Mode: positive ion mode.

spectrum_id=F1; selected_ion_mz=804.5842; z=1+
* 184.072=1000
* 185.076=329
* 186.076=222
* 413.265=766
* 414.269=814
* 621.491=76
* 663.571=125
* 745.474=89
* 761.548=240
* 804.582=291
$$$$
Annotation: The ion is C45H84NNaO7P+. This ion alone may not settle the call. (p = 0.93). Observed at 8.0 min.
Annotated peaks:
- 804.582 C45H84NNaO7P+ (precursor)
- 761.548 C43H79NaO7P+

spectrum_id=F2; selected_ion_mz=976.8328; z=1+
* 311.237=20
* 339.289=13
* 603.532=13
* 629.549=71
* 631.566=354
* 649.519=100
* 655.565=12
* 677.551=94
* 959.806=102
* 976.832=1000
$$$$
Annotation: Lipid: TG 60:8 (C63H106O6, [M+NH4]+). Observed at 10.6 min.
Annotated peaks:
- 976.832 C63H110NO6+ (precursor)
- 959.806 C63H107O6+
- 677.551 C45H73O4+
- 649.519 C43H69O4+
- 631.566 C41H75O4+
- 629.549 C41H73O4+
- 311.237 C22H31O+

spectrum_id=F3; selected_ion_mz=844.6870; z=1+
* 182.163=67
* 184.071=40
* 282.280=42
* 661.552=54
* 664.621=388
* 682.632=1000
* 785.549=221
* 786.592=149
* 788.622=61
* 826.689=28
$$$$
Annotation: Likely formula C48H93NO10 ([M+H]+, ion C48H94NO10+). (p = 0.94). Observed at 7.6 min.
Annotated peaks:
- 788.622 C44H86NO10+
- 682.632 C42H84NO5+
- 664.621 C42H82NO4+
- 282.280 C18H36NO+

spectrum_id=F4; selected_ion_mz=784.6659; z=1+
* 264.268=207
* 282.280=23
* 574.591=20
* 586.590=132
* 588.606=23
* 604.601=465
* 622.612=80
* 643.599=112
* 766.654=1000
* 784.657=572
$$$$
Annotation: Formula C46H89NO8 ([M+H]+), rings plus double bonds: 3. No structure assigned. Observed at 8.0 min.
Annotated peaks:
- 784.657 C46H90NO8+ (precursor)
- 766.654 C46H88NO7+
- 643.599 C43H79O3+
- 622.612 C40H80NO3+
- 604.601 C40H78NO2+
- 586.590 C40H76NO+
- 264.268 C18H34N+

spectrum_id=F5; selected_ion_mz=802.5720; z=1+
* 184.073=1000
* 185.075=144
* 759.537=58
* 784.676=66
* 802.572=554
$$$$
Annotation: The ion is C45H82NNaO7P+. This ion alone may not settle the call. (p = 0.97). Observed at 7.9 min.

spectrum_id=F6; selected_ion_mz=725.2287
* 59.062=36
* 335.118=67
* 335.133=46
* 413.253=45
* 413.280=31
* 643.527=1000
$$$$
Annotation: No confident match or formula. Observed at 8.1 min.

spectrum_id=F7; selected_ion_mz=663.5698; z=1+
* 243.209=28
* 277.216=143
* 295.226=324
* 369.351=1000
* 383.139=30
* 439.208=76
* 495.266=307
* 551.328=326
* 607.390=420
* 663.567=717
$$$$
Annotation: Likely formula C45H74O3 ([M+H]+, ion C45H75O3+). Class: Steroids and steroid derivatives. (p = 0.98). Observed at 9.5 min.
Annotated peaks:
- 663.567 C45H75O3+ (precursor)
- 369.351 C27H45+
- 295.226 C18H31O3+
- 277.216 C18H29O2+

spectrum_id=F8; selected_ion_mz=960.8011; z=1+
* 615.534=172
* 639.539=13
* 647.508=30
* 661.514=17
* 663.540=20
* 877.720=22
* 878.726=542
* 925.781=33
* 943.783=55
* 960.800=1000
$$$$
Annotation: Precursor ion composition C62H106NO6+; no structure assigned. Observed at 10.3 min.
Annotated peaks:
- 960.800 C62H106NO6+ (precursor)
- 878.726 C56H96NO6+
- 615.534 C40H71O4+

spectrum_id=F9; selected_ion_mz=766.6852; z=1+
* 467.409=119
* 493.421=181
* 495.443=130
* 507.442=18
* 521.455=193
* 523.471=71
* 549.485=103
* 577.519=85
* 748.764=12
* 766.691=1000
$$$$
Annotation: Likely formula C47H88O6 ([M+NH4]+, ion C47H92NO6+). (p = 0.99). Observed at 9.9 min.
Annotated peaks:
- 766.691 C47H92NO6+ (precursor)
- 577.519 C37H69O4+
- 549.485 C35H65O4+
- 523.471 C33H63O4+
- 521.455 C33H61O4+
- 507.442 C32H59O4+
- 495.443 C31H59O4+
- 493.421 C31H57O4+
- 467.409 C29H55O4+

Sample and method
Organism or sample type: Mus musculus
This injection: material: plasma; time: 24 weeks of age; treatment: high-fat diet plus streptozotocin, diet reversed to control; strain: C57BL/6
Project: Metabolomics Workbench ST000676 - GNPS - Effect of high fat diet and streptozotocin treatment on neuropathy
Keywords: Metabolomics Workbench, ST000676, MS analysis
